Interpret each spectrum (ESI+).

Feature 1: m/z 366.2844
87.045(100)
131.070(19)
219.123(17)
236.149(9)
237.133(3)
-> C18H40NO6+; most likely C18H36O6 as [M+NH4]+. No structure assigned. RT = 606 s.
Peaks:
- 87.045 C4H7O2+
- 131.070 C6H11O3+
- 236.149 C10H22NO5+

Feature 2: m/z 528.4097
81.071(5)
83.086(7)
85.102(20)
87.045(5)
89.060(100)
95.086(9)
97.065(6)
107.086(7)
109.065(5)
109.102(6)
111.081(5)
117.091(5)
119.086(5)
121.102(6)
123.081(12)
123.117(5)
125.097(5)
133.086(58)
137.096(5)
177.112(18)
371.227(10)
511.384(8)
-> C26H58NO9+; most likely C26H54O9 as [M+NH4]+. No structure assigned. Likely class: Organooxygen compounds. RT = 617 s.
Peaks:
- 81.071 C6H9+
- 83.086 C6H11+
- 85.102 C6H13+
- 87.045 C4H7O2+
- 89.060 C4H9O2+
- 95.086 C7H11+
- 97.065 C6H9O+
- 107.086 C8H11+
- 109.065 C7H9O+
- 109.102 C8H13+
- 111.081 C7H11O+
- 117.091 C6H13O2+
- 119.086 C9H11+
- 121.102 C9H13+
- 123.117 C9H15+
- 125.097 C8H13O+
- 133.086 C6H13O3+
- 137.096 C9H13O+
- 177.112 C8H17O4+
- 511.384 C26H55O9+ loss of NH3
Candidates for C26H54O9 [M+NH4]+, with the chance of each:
- 46% CCCCCCCCCCOCCOCCOCCOCCOCCOCCOCCOCCO
- 5% CC(C)CCCCCCCOCCOCCOCCOCCOCCOCCOCCOCCO
- 49% something else

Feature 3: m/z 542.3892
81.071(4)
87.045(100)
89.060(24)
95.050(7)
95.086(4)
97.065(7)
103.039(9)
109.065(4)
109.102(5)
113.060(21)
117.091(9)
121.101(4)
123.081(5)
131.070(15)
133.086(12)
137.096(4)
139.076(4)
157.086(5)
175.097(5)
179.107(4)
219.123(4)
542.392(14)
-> C26H56NO10+; most likely C26H52O10 as [M+NH4]+. No structure assigned. RT = 606 s.
Peaks:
- 87.045 C4H7O2+
- 89.060 C4H9O2+
- 95.050 C6H7O+
- 97.065 C6H9O+
- 103.039 C4H7O3+
- 109.065 C7H9O+
- 109.102 C8H13+
- 113.060 C6H9O2+
- 117.091 C6H13O2+
- 131.070 C6H11O3+
- 133.086 C6H13O3+
- 139.076 C8H11O2+
- 157.086 C8H13O3+
- 175.097 C8H15O4+
- 219.123 C10H19O5+
- 542.392 C26H56NO10+ (precursor)
Candidates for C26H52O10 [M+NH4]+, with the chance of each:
- 20% CCCCCCCCOCCOCCOCCOCCOCCOCCOCCOCCOC(C)=O
- 5% CCCCCCCCOCCOCCOCCOCCOCCOCCOCCOCCC(=O)OC
- 75% something else

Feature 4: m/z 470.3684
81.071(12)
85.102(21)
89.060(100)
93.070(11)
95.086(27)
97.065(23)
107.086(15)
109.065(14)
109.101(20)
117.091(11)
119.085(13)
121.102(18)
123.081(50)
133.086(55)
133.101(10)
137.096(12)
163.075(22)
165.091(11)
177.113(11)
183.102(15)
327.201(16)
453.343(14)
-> C23H52NO8+; most likely C23H48O8 as [M+NH4]+. No structure assigned. RT = 600 s.
Peaks:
- 81.071 C6H9+
- 85.102 C6H13+
- 89.060 C4H9O2+
- 93.070 C7H9+
- 95.086 C7H11+
- 97.065 C6H9O+
- 107.086 C8H11+
- 109.065 C7H9O+
- 109.101 C8H13+
- 117.091 C6H13O2+
- 119.085 C9H11+
- 121.102 C9H13+
- 133.086 C6H13O3+
- 133.101 C10H13+
- 137.096 C9H13O+
- 163.075 C10H11O2+
- 165.091 C10H13O2+
- 177.113 C8H17O4+
- 183.102 C10H15O3+
- 327.201 C14H31O8+
- 453.343 C23H49O8+ loss of NH3
Candidates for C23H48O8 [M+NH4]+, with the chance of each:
- 21% CCCCCCCCCOCCOCCOCCOCCOCCOCCOCCO
- 79% something else

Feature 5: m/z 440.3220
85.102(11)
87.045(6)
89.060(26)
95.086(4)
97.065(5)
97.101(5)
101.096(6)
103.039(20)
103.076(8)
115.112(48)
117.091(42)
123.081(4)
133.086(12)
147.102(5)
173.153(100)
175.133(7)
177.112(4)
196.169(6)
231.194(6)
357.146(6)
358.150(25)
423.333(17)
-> C21H46NO8+; most likely C21H42O8 as [M+NH4]+. No structure assigned. RT = 601 s.
Peaks:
- 85.102 C6H13+
- 87.045 C4H7O2+
- 89.060 C4H9O2+
- 95.086 C7H11+
- 97.065 C6H9O+
- 97.101 C7H13+
- 101.096 C6H13O+
- 103.039 C4H7O3+
- 103.076 C5H11O2+
- 115.112 C7H15O+
- 117.091 C6H13O2+
- 133.086 C6H13O3+
- 147.102 C7H15O3+
- 173.153 C10H21O2+
- 175.133 C9H19O3+
- 196.169 C12H22NO+
Candidates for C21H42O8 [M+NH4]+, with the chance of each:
- 43% CCCCCCCCCOCCOCCOCCOCCOCCOCC(=O)O
- 57% something else

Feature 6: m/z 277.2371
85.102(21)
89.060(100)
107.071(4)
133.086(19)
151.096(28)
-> Ion formula C15H33O4+; adduct and structure open. RT = 599 s.
Peaks:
- 85.102 C6H13+
- 107.071 C4H11O3+
- 151.096 C6H15O4+

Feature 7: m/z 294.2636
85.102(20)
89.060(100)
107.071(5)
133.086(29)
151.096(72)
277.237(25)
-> C15H36NO4+; most likely C15H32O4 as [M+NH4]+. No structure assigned. RT = 599 s.
Peaks:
- 85.102 C6H13+
- 107.071 C4H11O3+
- 151.096 C6H15O4+
- 277.237 C15H33O4+ loss of NH3
Candidates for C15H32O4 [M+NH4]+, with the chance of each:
- 45% 2-[2-(2-nonoxyethoxy)ethoxy]ethanol, CCCCCCCCCOCCOCCOCCO
- 4% 2-[2-[2-(7-methyloctoxy)ethoxy]ethoxy]ethanol, CC(C)CCCCCCOCCOCCOCCO
- 51% something else

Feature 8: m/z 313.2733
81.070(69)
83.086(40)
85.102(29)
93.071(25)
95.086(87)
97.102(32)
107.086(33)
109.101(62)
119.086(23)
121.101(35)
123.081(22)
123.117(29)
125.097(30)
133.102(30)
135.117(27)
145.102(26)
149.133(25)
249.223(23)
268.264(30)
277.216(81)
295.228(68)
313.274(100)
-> Ion formula C19H37O3+; adduct and structure open. RT = 616 s.
Peaks:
- 81.070 C6H9+
- 83.086 C6H11+
- 85.102 C6H13+
- 93.071 C7H9+
- 95.086 C7H11+
- 97.102 C7H13+
- 107.086 C8H11+
- 109.101 C8H13+
- 119.086 C9H11+
- 121.101 C9H13+
- 123.117 C9H15+
- 125.097 C8H13O+
- 133.102 C10H13+
- 135.117 C10H15+
- 145.102 C11H13+
- 149.133 C11H17+
- 249.223 C17H29O+ loss of C2H8O2
- 313.274 C19H37O3+ (precursor)

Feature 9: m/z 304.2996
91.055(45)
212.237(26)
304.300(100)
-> Benzododecinium, CCCCCCCCCCCC[N+](C)(C)Cc1ccccc1 or a close isomer (C21H38N, [M]+). Likely class: Benzene and substituted derivatives. RT = 617 s.
Peaks:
- 91.055 C7H7+
- 212.237 C14H30N+ loss of C7H8
- 304.300 C21H38N+ (precursor)
Candidates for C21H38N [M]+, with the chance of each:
- 97% Benzododecinium, CCCCCCCCCCCC[N+](C)(C)Cc1ccccc1
- 3% something else

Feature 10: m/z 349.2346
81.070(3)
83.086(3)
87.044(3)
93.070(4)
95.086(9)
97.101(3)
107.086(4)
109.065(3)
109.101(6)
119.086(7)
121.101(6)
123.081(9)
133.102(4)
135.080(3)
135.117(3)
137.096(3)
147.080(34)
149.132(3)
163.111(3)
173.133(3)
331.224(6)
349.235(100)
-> Ion formula C19H34NaO4+; adduct and structure open. This ion alone may not settle the call. RT = 609 s.
Peaks:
- 81.070 C6H9+
- 83.086 C6H11+
- 87.044 C4H7O2+
- 93.070 C7H9+
- 95.086 C7H11+
- 97.101 C7H13+
- 107.086 C8H11+
- 109.065 C7H9O+
- 109.101 C8H13+
- 119.086 C9H11+
- 121.101 C9H13+
- 133.102 C10H13+
- 135.080 C9H11O+
- 135.117 C10H15+
- 137.096 C9H13O+
- 147.080 C10H11O+
- 149.132 C11H17+
- 163.111 C11H15O+
- 173.133 C13H17+
- 331.224 C19H32NaO3+ loss of H2O
- 349.235 C19H34NaO4+ (precursor)

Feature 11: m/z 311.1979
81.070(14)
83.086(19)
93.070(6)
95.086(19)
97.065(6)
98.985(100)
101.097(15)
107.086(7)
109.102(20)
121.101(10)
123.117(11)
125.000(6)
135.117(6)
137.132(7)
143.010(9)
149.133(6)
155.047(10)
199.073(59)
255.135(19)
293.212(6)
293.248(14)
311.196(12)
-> C14H32O5P+; most likely C14H31O5P as [M+H]+. No structure assigned. RT = 616 s.
Peaks:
- 81.070 C6H9+
- 83.086 C6H11+
- 93.070 C7H9+
- 95.086 C7H11+
- 97.065 C6H9O+
- 98.985 H4O4P+
- 101.097 C6H13O+
- 107.086 C8H11+
- 109.102 C8H13+
- 121.101 C9H13+
- 123.117 C9H15+
- 125.000 C2H6O4P+
- 135.117 C10H15+
- 137.132 C10H17+
- 143.010 C2H8O5P+
- 149.133 C11H17+
- 155.047 C4H12O4P+
- 199.073 C6H16O5P+
- 255.135 C10H24O5P+ loss of C4H8
- 311.196 C14H32O5P+ (precursor)
Candidates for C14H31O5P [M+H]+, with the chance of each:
- 21% CCCCOCCOP(=O)(OCCCC)OCCCC (in silico)
- 79% something else

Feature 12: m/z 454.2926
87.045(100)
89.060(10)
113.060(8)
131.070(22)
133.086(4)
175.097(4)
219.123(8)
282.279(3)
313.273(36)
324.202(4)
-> [M+H]+ of LPE 16:0, C21H44NO7P (rule-based lipid annotation). RT = 610 s.
Peaks:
- 87.045 C4H7O2+
- 89.060 C4H9O2+
- 113.060 C6H9O2+
- 131.070 C6H11O3+
- 133.086 C6H13O3+
- 313.273 C19H37O3+

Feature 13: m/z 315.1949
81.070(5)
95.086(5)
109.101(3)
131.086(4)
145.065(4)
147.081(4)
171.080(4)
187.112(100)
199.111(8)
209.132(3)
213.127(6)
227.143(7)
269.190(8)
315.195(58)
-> Level 3: C20H26O3 | [M+H]+ | 1,4a-dimethyl-9-oxo-7-propan-2-yl-3,4,10,10a-tetrahydro-2H-phenanthrene-1-carboxylic acid or isomer | c1c(C(C)C)ccc2c1C(=O)CC1C(C)(C(=O)O)CCCC21C. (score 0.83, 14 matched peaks). RT = 608 s.
Peaks:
- 131.086 C10H11+
- 145.065 C10H9O+
- 147.081 C10H11O+
- 171.080 C12H11O+
- 187.112 C13H15O+
- 199.111 C14H15O+
- 213.127 C15H17O+
- 227.143 C16H19O+ loss of C4H8O2
- 269.190 C19H25O+ loss of CH2O2
- 315.195 C20H27O3+ (precursor)

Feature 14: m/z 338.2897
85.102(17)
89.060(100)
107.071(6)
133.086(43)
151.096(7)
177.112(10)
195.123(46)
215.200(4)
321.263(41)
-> C17H40NO5+; most likely C17H36O5 as [M+NH4]+. No structure assigned. Likely class: Organooxygen compounds. RT = 600 s.
Peaks:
- 85.102 C6H13+
- 107.071 C4H11O3+
- 151.096 C6H15O4+
- 195.123 C8H19O5+
- 321.263 C17H37O5+ loss of NH3
Candidates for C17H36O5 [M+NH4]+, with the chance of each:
- 34% 2-[2-[2-(2-nonoxyethoxy)ethoxy]ethoxy]ethanol, CCCCCCCCCOCCOCCOCCOCCO
- 6% 2-[2-[2-[2-(7-methyloctoxy)ethoxy]ethoxy]ethoxy]ethanol, CC(C)CCCCCCOCCOCCOCCOCCO
- 60% something else

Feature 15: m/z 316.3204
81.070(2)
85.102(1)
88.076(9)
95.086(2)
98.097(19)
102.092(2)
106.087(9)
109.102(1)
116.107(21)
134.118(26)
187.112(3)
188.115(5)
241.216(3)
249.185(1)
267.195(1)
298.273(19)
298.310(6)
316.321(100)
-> Ion formula C19H42NO2+; adduct and structure open. RT = 607 s.
Peaks:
- 81.070 C6H9+
- 85.102 C6H13+
- 95.086 C7H11+
- 109.102 C8H13+
- 316.321 C19H42NO2+ (precursor)

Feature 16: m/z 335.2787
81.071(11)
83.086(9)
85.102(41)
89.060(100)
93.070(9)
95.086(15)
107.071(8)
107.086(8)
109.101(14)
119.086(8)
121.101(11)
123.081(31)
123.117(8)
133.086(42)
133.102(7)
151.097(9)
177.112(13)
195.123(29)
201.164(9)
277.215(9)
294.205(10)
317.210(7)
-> C18H39O5+; most likely C18H38O5 as [M+H]+. No structure assigned. RT = 610 s.
Peaks:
- 81.071 C6H9+
- 83.086 C6H11+
- 85.102 C6H13+
- 93.070 C7H9+
- 95.086 C7H11+
- 107.071 C4H11O3+
- 107.086 C8H11+
- 109.101 C8H13+
- 119.086 C9H11+
- 121.101 C9H13+
- 123.117 C9H15+
- 133.102 C10H13+
- 151.097 C6H15O4+
- 195.123 C8H19O5+
Candidates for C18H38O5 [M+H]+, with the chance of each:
- 28% 2-[2-[2-(2-decoxyethoxy)ethoxy]ethoxy]ethanol, CCCCCCCCCCOCCOCCOCCOCCO
- 72% something else

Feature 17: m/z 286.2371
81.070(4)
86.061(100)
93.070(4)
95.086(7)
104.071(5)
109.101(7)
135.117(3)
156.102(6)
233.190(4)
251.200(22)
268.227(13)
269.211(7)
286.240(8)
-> Ion formula C16H32NO3+; adduct and structure open. RT = 607 s.
Peaks:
- 81.070 C6H9+
- 86.061 C4H8NO+
- 95.086 C7H11+
- 104.071 C4H10NO2+
- 109.101 C8H13+
- 156.102 C8H14NO2+
- 233.190 C16H25O+ loss of 2 H2O + NH3
- 268.227 C16H30NO2+ loss of H2O
- 269.211 C16H29O3+ loss of NH3
- 286.240 C16H32NO3+ (precursor)

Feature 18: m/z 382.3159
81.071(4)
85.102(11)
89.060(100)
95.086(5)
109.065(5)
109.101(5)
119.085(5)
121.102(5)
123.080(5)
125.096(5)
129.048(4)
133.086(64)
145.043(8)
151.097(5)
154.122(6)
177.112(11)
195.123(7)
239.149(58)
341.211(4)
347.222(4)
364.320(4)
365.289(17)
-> C19H44NO6+; most likely C19H40O6 as [M+NH4]+. No structure assigned. RT = 598 s.
Peaks:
- 85.102 C6H13+
- 89.060 C4H9O2+
- 95.086 C7H11+
- 109.065 C7H9O+
- 109.101 C8H13+
- 119.085 C9H11+
- 121.102 C9H13+
- 125.096 C8H13O+
- 133.086 C6H13O3+
- 151.097 C6H15O4+
- 154.122 C9H16NO+
- 195.123 C8H19O5+
- 239.149 C10H23O6+
- 365.289 C19H41O6+ loss of NH3
Candidates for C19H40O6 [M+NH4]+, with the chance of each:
- 30% 3,6,9,12,15-Pentaoxatetracosan-1-ol, CCCCCCCCCOCCOCCOCCOCCOCCO
- 5% CC(C)CCCCCCOCCOCCOCCOCCOCCO
- 3% CCCCCC(C)CCOCCOCCOCCOCCOCCO
- 62% something else

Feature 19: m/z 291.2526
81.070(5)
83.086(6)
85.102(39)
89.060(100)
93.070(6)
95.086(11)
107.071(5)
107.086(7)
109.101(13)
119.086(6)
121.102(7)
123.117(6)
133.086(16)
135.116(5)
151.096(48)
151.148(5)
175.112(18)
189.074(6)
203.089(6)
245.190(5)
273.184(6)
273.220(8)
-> C16H35O4+; most likely C16H34O4 as [M+H]+. No structure assigned. Likely class: Organooxygen compounds. RT = 612 s.
Peaks:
- 81.070 C6H9+
- 83.086 C6H11+
- 85.102 C6H13+
- 93.070 C7H9+
- 95.086 C7H11+
- 107.071 C4H11O3+
- 107.086 C8H11+
- 109.101 C8H13+
- 119.086 C9H11+
- 121.102 C9H13+
- 123.117 C9H15+
- 135.116 C10H15+
- 151.096 C6H15O4+
- 151.148 C11H19+
Candidates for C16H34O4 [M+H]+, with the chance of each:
- 30% 2-[2-(2-decoxyethoxy)ethoxy]ethanol, CCCCCCCCCCOCCOCCOCCO
- 16% 2-[2-[2-(8-methylnonoxy)ethoxy]ethoxy]ethanol, CC(C)CCCCCCCOCCOCCOCCO
- 6% 2-[2-[2-(7-methylnonoxy)ethoxy]ethoxy]ethanol, CCC(C)CCCCCCOCCOCCOCCO
- 6% 2-[2-[2-(3-methylnonoxy)ethoxy]ethoxy]ethanol, CCCCCCC(C)CCOCCOCCOCCO
- 42% something else

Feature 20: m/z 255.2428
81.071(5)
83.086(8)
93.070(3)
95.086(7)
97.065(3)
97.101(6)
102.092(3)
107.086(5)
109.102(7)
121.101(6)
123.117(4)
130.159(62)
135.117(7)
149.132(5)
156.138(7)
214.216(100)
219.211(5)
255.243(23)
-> Ion formula C15H31N2O+; adduct and structure open. RT = 617 s.
Peaks:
- 81.071 C6H9+
- 83.086 C6H11+
- 95.086 C7H11+
- 97.101 C7H13+
- 107.086 C8H11+
- 109.102 C8H13+
- 121.101 C9H13+
- 123.117 C9H15+
- 130.159 C8H20N+
- 135.117 C10H15+
- 156.138 C9H18NO+ loss of C6H13N
- 214.216 C13H28NO+ loss of C2H3N
- 255.243 C15H31N2O+ (precursor)

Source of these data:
Instrument: Q Exactive
Sample metadata: run type: blank
Data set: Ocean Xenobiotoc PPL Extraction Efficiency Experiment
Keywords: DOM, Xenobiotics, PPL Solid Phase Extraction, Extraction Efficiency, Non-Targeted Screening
